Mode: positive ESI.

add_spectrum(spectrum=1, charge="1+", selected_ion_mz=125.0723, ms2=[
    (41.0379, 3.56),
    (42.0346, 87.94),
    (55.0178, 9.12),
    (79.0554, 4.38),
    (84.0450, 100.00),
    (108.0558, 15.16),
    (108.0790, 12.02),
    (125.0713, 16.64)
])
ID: The ion is C6H9N2O+.
Peak assignments: m/z 42.0346 C2H4N+; m/z 55.0178 C3H3O+; m/z 84.0450 C4H6NO+; m/z 125.0713 C6H9N2O+ precursor

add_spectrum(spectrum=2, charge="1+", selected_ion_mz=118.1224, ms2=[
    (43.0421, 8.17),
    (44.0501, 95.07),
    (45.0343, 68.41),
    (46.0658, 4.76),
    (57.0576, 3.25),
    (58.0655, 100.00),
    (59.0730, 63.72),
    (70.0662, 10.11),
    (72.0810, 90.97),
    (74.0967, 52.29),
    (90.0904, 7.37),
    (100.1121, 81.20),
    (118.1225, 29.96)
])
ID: Level 2: N,N-Diethylethanolamine | C6H15NO | [M+H]+ | CCN(CC)CCO. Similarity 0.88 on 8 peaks.
Peak assignments: m/z 44.0501 C2H6N+; m/z 45.0343 C2H5O+; m/z 46.0658 C2H8N+; m/z 58.0655 C3H8N+; m/z 72.0810 C4H10N+; m/z 74.0967 C4H12N+; m/z 100.1121 C6H14N+; m/z 118.1225 C6H16NO+ precursor

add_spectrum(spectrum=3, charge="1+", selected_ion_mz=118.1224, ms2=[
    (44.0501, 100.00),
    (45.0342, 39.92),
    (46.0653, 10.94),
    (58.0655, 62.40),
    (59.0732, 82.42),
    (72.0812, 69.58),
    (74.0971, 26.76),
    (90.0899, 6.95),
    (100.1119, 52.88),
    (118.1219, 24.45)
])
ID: C6H15NO, seen as [M+H]+. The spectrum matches N,N-Diethylethanolamine, CCN(CC)CCO (MSI level 2). Class: Organic nitrogen compounds / Organonitrogen compounds. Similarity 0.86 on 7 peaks.
Peak assignments: m/z 44.0501 C2H6N+; m/z 45.0342 C2H5O+; m/z 46.0653 C2H8N+; m/z 58.0655 C3H8N+; m/z 72.0812 C4H10N+; m/z 74.0971 C4H12N+; m/z 100.1119 C6H14N+; m/z 118.1219 C6H16NO+ precursor

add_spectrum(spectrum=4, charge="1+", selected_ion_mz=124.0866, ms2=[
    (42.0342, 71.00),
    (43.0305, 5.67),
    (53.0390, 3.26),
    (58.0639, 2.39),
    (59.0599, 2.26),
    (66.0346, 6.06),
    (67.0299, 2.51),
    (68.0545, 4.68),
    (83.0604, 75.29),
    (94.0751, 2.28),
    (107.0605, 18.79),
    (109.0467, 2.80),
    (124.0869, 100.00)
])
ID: The ion is C6H10N3+.
Peak assignments: m/z 42.0342 C2H4N+; m/z 53.0390 C4H5+; m/z 66.0346 C4H4N+; m/z 83.0604 C4H7N2+; m/z 107.0605 C6H7N2+; m/z 124.0869 C6H10N3+ precursor

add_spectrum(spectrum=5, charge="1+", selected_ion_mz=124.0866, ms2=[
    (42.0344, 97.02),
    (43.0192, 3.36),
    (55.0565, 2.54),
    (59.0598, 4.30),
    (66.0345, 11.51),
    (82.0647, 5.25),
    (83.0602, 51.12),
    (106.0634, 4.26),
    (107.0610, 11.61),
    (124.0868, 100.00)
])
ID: The ion is C6H10N3+.
Peak assignments: m/z 42.0344 C2H4N+; m/z 59.0598 C2H7N2+; m/z 66.0345 C4H4N+; m/z 82.0647 C5H8N+; m/z 83.0602 C4H7N2+; m/z 107.0610 C6H7N2+; m/z 124.0868 C6H10N3+ precursor

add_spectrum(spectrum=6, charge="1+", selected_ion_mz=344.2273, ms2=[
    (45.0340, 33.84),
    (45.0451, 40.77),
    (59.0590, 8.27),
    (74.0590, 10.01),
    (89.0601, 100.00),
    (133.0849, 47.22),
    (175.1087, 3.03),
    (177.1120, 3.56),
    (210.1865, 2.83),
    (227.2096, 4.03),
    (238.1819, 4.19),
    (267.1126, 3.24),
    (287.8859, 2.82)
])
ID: C14H30O8, seen as [M+NH4]+; assigned to heptaethylene glycol, OCCOCCOCCOCCOCCOCCOCCO.
Peak assignments: m/z 45.0340 C2H5O+; m/z 89.0601 C4H9O2+ (piece *CCOCCO); m/z 133.0849 C6H13O3+ (piece *CCOCCOCCO)
Possible structures for C14H30O8 [M+NH4]+ (probability): heptaethylene glycol, OCCOCCOCCOCCOCCOCCOCCO (96%); something else (4%)

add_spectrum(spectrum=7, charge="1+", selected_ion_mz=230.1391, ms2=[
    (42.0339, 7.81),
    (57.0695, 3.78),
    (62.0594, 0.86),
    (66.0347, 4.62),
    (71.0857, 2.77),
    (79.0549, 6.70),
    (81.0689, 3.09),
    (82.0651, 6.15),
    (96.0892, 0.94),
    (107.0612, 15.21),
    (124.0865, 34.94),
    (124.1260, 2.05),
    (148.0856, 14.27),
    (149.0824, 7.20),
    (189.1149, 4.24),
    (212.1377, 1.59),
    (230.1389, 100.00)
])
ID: The ion is C12H16N5+. Likely class: Diazines.
Peak assignments: m/z 42.0339 C2H4N+; m/z 57.0695 C4H9+; m/z 66.0347 C4H4N+; m/z 71.0857 C5H11+; m/z 79.0549 C6H7+; m/z 81.0689 C6H9+; m/z 82.0651 C5H8N+; m/z 107.0612 C6H7N2+; m/z 124.0865 C6H10N3+; m/z 148.0856 C8H10N3+; m/z 149.0824 C7H9N4+; m/z 230.1389 C12H16N5+ precursor

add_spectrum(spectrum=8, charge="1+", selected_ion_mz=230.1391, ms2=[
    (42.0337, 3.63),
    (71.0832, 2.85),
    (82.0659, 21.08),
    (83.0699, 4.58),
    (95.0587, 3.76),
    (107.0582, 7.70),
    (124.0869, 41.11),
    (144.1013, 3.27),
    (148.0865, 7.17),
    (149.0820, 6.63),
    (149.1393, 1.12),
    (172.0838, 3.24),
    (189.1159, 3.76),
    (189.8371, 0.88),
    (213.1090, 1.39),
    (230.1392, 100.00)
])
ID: The ion is C12H16N5+. Likely class: Diazines.
Peak assignments: m/z 42.0337 C2H4N+; m/z 82.0659 C5H8N+; m/z 124.0869 C6H10N3+; m/z 148.0865 C8H10N3+; m/z 149.0820 C7H9N4+; m/z 230.1392 C12H16N5+ precursor

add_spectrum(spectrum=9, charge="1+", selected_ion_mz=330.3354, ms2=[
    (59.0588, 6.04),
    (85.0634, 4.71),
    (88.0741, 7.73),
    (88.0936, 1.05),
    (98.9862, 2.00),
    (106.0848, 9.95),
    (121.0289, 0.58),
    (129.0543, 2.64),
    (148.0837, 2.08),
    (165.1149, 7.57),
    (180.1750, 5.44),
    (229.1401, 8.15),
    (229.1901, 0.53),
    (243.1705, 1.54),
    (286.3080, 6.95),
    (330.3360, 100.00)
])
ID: No annotation.

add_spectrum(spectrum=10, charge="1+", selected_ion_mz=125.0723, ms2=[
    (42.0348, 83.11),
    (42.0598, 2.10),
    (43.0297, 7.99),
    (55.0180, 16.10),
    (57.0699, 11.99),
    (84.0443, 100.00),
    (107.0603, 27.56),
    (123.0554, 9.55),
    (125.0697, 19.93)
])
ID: The ion is C6H9N2O+.
Peak assignments: m/z 42.0348 C2H4N+; m/z 55.0180 C3H3O+; m/z 57.0699 C4H9+; m/z 84.0443 C4H6NO+; m/z 107.0603 C6H7N2+; m/z 125.0697 C6H9N2O+ precursor

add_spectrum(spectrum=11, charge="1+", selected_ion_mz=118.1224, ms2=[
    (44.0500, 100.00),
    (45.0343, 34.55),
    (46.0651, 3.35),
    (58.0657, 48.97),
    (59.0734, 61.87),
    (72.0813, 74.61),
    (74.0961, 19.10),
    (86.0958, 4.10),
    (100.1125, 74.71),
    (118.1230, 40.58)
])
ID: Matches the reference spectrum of N,N-Diethylethanolamine. Formula C6H15NO, ion [M+H]+, structure CCN(CC)CCO. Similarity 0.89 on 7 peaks.
Peak assignments: m/z 44.0500 C2H6N+; m/z 45.0343 C2H5O+; m/z 46.0651 C2H8N+; m/z 58.0657 C3H8N+; m/z 72.0813 C4H10N+; m/z 74.0961 C4H12N+; m/z 100.1125 C6H14N+; m/z 118.1230 C6H16NO+ precursor

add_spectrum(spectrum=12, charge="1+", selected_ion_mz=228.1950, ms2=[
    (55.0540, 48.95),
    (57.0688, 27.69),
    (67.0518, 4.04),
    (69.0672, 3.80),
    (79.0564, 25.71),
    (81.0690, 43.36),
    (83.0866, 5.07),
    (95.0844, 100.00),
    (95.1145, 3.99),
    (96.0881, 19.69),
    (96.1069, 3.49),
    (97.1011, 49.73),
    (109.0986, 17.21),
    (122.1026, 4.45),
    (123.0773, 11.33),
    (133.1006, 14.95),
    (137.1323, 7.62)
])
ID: The ion is C13H26NO2+.
Peak assignments: m/z 55.0540 C4H7+; m/z 57.0688 C4H9+; m/z 81.0690 C6H9+; m/z 95.0844 C7H11+; m/z 97.1011 C7H13+; m/z 133.1006 C10H13+; m/z 137.1323 C10H17+

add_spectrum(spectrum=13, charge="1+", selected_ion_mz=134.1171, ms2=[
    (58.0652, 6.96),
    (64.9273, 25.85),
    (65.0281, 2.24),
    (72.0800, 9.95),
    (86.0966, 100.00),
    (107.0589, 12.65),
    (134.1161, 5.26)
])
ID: Likely formula C6H15NO2 ([M+H]+, ion C6H16NO2+).
Peak assignments: m/z 58.0652 C3H8N+; m/z 72.0800 C4H10N+; m/z 86.0966 C5H12N+; m/z 134.1161 C6H16NO2+ precursor

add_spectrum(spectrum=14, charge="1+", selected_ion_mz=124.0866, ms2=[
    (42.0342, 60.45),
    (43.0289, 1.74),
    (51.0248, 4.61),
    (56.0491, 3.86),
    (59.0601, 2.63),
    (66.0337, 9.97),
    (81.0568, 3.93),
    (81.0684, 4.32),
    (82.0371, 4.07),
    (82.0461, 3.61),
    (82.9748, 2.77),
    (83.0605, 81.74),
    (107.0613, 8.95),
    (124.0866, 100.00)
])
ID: The ion is C6H10N3+.
Peak assignments: m/z 42.0342 C2H4N+; m/z 56.0491 C3H6N+; m/z 66.0337 C4H4N+; m/z 83.0605 C4H7N2+; m/z 107.0613 C6H7N2+; m/z 124.0866 C6H10N3+ precursor

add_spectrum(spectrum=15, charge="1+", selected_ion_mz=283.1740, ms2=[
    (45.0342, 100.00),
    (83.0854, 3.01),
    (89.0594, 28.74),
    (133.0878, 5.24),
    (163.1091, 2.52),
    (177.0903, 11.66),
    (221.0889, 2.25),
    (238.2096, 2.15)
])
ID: C12H26O7, seen as [M+H]+; assigned to Hexaethylene glycol, OCCOCCOCCOCCOCCOCCO. Likely class: Organooxygen compounds.
Peak assignments: m/z 45.0342 C2H5O+; m/z 89.0594 C4H9O2+ (piece *CCOCCO)
Possible structures for C12H26O7 [M+H]+ (probability): Hexaethylene glycol, OCCOCCOCCOCCOCCOCCO (95%); something else (5%)

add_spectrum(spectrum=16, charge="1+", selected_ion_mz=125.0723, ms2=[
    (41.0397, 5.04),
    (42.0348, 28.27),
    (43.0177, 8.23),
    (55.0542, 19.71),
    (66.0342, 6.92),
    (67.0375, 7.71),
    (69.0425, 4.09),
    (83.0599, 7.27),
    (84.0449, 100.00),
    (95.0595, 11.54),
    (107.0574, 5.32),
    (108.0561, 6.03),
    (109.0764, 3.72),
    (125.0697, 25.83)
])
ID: The ion is C6H9N2O+.
Peak assignments: m/z 42.0348 C2H4N+; m/z 43.0177 C2H3O+; m/z 55.0542 C4H7+; m/z 66.0342 C4H4N+; m/z 83.0599 C4H7N2+; m/z 84.0449 C4H6NO+; m/z 95.0595 C5H7N2+; m/z 125.0697 C6H9N2O+ precursor

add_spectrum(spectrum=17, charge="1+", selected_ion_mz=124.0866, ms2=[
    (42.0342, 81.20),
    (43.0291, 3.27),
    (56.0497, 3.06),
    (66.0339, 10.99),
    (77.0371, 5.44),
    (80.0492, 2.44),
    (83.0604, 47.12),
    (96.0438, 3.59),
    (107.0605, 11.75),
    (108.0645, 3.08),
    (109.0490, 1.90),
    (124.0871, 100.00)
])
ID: Level 3: related to the [M+H]+ ion of 2,3,5-Trimethylpyrazine, Cc1cnc(C)c(C)n1, with +N -CH (+0.9952 Da). Formula C6H9N3, [M+H]+. The formula is firmer than the structure. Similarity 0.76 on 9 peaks.
Peak assignments: m/z 42.0342 C2H4N+; m/z 56.0497 C3H6N+; m/z 66.0339 C4H4N+; m/z 80.0492 C5H6N+; m/z 83.0604 C4H7N2+; m/z 107.0605 C6H7N2+; m/z 124.0871 C6H10N3+ precursor

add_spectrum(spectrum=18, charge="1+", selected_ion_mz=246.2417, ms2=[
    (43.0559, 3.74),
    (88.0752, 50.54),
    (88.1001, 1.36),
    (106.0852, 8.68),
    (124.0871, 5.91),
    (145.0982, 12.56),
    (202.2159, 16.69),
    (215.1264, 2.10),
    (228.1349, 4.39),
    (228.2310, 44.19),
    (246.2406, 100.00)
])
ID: The ion is C14H32NO2+.
Peak assignments: m/z 88.0752 C4H10NO+; m/z 106.0852 C4H12NO2+; m/z 202.2159 C12H28NO+; m/z 228.2310 C14H30NO+; m/z 246.2406 C14H32NO2+ precursor
Possible structures (probability): 2-[decyl(2-hydroxyethyl)amino]ethanol, CCCCCCCCCCN(CCO)CCO as [M+H]+ (16%); Myristic acid, CCCCCCCCCCCCCC(=O)O as [M+NH4]+ (6%); something else (78%)

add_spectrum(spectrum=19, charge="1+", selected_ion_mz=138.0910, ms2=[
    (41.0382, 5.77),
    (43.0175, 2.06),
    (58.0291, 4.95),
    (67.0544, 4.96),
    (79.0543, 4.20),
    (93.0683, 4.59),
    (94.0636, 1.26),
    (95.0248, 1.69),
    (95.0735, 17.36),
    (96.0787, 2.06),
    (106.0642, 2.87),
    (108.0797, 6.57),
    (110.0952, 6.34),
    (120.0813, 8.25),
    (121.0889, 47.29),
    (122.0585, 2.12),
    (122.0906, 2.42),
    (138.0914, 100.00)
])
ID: Likely formula C8H11NO ([M+H]+, ion C8H12NO+).
Peak assignments: m/z 41.0382 C3H5+; m/z 43.0175 C2H3O+; m/z 58.0291 C2H4NO+; m/z 67.0544 C5H7+; m/z 79.0543 C6H7+; m/z 106.0642 C7H8N+; m/z 108.0797 C7H10N+; m/z 110.0952 C7H12N+; m/z 120.0813 C8H10N+; m/z 121.0889 C8H11N+•; m/z 138.0914 C8H12NO+ precursor
Possible structures (probability): 2,4,6-Trimethylpyridine 1-oxide, Cc1cc(C)[n+]([O-])c(C)c1 as [M+H]+ (25%); 1-hydroxy-2,4,5-trimethylpyridin-1-ium, Cc1cc(C)[n+](O)cc1C as [M]+ (13%); 1-hydroxy-2,3,6-trimethylpyridin-1-ium, Cc1ccc(C)[n+](O)c1C as [M]+ (9%); 1-hydroxy-2,3,4-trimethylpyridin-1-ium, Cc1cc[n+](O)c(C)c1C as [M]+ (7%); 2,3,5-trimethyl-1-oxidopyridin-1-ium, Cc1cc(C)c(C)[n+]([O-])c1 as [M+H]+ (4%); something else (42%)

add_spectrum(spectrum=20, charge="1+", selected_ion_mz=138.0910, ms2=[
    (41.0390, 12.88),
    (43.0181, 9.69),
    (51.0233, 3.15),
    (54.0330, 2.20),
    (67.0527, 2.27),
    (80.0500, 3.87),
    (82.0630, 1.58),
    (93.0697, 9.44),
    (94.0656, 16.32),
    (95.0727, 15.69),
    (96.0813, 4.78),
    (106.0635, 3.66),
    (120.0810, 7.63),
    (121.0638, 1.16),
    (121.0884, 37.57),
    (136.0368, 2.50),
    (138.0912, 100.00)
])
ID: Likely formula C8H11NO ([M+H]+, ion C8H12NO+).
Peak assignments: m/z 41.0390 C3H5+; m/z 43.0181 C2H3O+; m/z 51.0233 C4H3+; m/z 54.0330 C3H4N+; m/z 80.0500 C5H6N+; m/z 93.0697 C7H9+; m/z 94.0656 C6H8N+; m/z 96.0813 C6H10N+; m/z 120.0810 C8H10N+; m/z 121.0884 C8H11N+•; m/z 138.0912 C8H12NO+ precursor
Possible structures (probability): 2,4,6-Trimethylpyridine 1-oxide, Cc1cc(C)[n+]([O-])c(C)c1 as [M+H]+ (25%); 1-hydroxy-2,4,5-trimethylpyridin-1-ium, Cc1cc(C)[n+](O)cc1C as [M]+ (13%); 1-hydroxy-2,3,6-trimethylpyridin-1-ium, Cc1ccc(C)[n+](O)c1C as [M]+ (9%); 1-hydroxy-2,3,4-trimethylpyridin-1-ium, Cc1cc[n+](O)c(C)c1C as [M]+ (7%); 2,3,5-trimethyl-1-oxidopyridin-1-ium, Cc1cc(C)c(C)[n+]([O-])c1 as [M+H]+ (4%); something else (42%)

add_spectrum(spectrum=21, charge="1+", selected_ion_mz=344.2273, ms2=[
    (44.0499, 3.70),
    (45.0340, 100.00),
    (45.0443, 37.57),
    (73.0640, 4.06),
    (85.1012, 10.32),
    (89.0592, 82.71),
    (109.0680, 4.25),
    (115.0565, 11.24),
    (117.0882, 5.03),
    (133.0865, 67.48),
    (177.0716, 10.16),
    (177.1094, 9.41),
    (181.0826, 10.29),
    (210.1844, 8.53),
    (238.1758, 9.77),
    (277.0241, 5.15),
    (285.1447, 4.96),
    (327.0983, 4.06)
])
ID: C14H30O8, seen as [M+NH4]+; assigned to heptaethylene glycol, OCCOCCOCCOCCOCCOCCOCCO. Likely class: Organooxygen compounds.
Peak assignments: m/z 45.0340 C2H5O+; m/z 73.0640 C4H9O+; m/z 85.1012 C6H13+; m/z 89.0592 C4H9O2+ (piece *CCOCCO); m/z 133.0865 C6H13O3+ (piece *CCOCCOCCO); m/z 210.1844 C13H24NO+
Possible structures for C14H30O8 [M+NH4]+ (probability): heptaethylene glycol, OCCOCCOCCOCCOCCOCCOCCO (95%); something else (5%)

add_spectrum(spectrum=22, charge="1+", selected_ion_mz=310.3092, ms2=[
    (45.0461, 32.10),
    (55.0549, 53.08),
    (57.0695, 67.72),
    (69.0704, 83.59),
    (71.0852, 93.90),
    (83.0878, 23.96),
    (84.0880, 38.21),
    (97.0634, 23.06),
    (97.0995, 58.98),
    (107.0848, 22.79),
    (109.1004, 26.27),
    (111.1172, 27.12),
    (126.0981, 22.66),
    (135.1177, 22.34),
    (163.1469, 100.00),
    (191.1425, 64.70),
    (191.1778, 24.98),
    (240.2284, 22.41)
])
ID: The ion is C20H40NO+.
Peak assignments: m/z 55.0549 C4H7+; m/z 57.0695 C4H9+; m/z 69.0704 C5H9+; m/z 71.0852 C5H11+; m/z 107.0848 C8H11+; m/z 109.1004 C8H13+; m/z 111.1172 C8H15+; m/z 135.1177 C10H15+; m/z 163.1469 C12H19+

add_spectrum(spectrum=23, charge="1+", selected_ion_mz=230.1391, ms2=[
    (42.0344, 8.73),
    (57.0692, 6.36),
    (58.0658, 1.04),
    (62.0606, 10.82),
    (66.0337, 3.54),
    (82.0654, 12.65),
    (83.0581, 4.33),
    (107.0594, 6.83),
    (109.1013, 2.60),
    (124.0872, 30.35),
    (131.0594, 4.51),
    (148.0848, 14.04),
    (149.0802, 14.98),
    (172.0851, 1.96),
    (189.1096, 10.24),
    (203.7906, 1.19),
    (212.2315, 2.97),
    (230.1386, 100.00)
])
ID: The ion is C12H16N5+. Likely class: Diazines.
Peak assignments: m/z 42.0344 C2H4N+; m/z 57.0692 C4H9+; m/z 66.0337 C4H4N+; m/z 82.0654 C5H8N+; m/z 107.0594 C6H7N2+; m/z 109.1013 C8H13+; m/z 124.0872 C6H10N3+; m/z 131.0594 C8H7N2+; m/z 230.1386 C12H16N5+ precursor

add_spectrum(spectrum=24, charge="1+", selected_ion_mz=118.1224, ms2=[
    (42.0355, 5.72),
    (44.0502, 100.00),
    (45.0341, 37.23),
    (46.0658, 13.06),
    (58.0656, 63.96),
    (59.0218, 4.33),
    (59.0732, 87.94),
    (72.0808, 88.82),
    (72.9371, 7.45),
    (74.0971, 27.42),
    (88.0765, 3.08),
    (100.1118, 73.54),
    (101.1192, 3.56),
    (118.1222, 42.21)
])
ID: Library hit: N,N-Diethylethanolamine; C6H15NO; [M+H]+; CCN(CC)CCO. Belongs to Organic nitrogen compounds / Organonitrogen compounds. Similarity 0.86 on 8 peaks.
Peak assignments: m/z 44.0502 C2H6N+; m/z 45.0341 C2H5O+; m/z 46.0658 C2H8N+; m/z 58.0656 C3H8N+; m/z 72.0808 C4H10N+; m/z 74.0971 C4H12N+; m/z 100.1118 C6H14N+; m/z 118.1222 C6H16NO+ precursor

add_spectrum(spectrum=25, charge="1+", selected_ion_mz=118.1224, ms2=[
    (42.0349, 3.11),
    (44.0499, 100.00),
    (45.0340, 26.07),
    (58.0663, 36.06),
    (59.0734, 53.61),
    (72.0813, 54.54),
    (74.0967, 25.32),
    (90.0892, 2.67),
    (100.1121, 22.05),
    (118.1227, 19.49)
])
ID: N,N-Diethylethanolamine, C6H15NO, [M+H]+, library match (level 2). SMILES CCN(CC)CCO. Compound class: Organic nitrogen compounds / Organonitrogen compounds. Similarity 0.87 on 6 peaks.
Peak assignments: m/z 44.0499 C2H6N+; m/z 45.0340 C2H5O+; m/z 72.0813 C4H10N+; m/z 74.0967 C4H12N+; m/z 100.1121 C6H14N+; m/z 118.1227 C6H16NO+ precursor

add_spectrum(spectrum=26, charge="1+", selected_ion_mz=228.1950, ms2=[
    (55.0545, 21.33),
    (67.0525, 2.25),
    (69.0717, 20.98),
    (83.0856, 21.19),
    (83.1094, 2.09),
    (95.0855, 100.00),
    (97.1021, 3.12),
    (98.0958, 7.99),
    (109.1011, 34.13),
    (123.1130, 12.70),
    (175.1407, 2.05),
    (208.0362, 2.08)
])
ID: The ion is C13H26NO2+.
Peak assignments: m/z 55.0545 C4H7+; m/z 83.0856 C6H11+; m/z 95.0855 C7H11+; m/z 98.0958 C6H12N+; m/z 109.1011 C8H13+

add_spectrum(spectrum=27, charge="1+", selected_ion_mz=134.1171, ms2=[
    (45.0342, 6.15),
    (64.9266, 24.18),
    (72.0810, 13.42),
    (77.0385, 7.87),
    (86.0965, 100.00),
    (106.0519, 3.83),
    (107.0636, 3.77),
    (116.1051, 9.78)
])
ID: Likely formula C6H15NO2 ([M+H]+, ion C6H16NO2+).
Peak assignments: m/z 45.0342 C2H5O+; m/z 72.0810 C4H10N+; m/z 86.0965 C5H12N+

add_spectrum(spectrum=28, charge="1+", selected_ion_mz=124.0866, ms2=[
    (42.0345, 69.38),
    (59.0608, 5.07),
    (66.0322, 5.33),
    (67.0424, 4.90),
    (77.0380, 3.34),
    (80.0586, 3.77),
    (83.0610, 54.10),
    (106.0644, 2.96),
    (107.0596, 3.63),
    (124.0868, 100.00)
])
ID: The ion is C6H10N3+.
Peak assignments: m/z 42.0345 C2H4N+; m/z 59.0608 C2H7N2+; m/z 83.0610 C4H7N2+; m/z 107.0596 C6H7N2+; m/z 124.0868 C6H10N3+ precursor

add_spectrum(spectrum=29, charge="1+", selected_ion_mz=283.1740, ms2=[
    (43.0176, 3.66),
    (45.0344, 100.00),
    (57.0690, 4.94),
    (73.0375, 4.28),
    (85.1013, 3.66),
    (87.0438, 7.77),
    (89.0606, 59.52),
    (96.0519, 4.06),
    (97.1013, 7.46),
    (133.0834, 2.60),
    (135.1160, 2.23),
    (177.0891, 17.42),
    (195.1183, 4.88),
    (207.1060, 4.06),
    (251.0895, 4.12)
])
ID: C12H26O7, seen as [M+H]+; assigned to Hexaethylene glycol, OCCOCCOCCOCCOCCOCCO. Likely class: Organooxygen compounds.
Peak assignments: m/z 45.0344 C2H5O+; m/z 57.0690 C4H9+; m/z 87.0438 C4H7O2+; m/z 89.0606 C4H9O2+ (piece *CCOCCO); m/z 97.1013 C7H13+
Possible structures for C12H26O7 [M+H]+ (probability): Hexaethylene glycol, OCCOCCOCCOCCOCCOCCO (94%); something else (6%)

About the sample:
Organism: Homo sapiens
MS platform: 6545 Q-TOF LC/MS
Data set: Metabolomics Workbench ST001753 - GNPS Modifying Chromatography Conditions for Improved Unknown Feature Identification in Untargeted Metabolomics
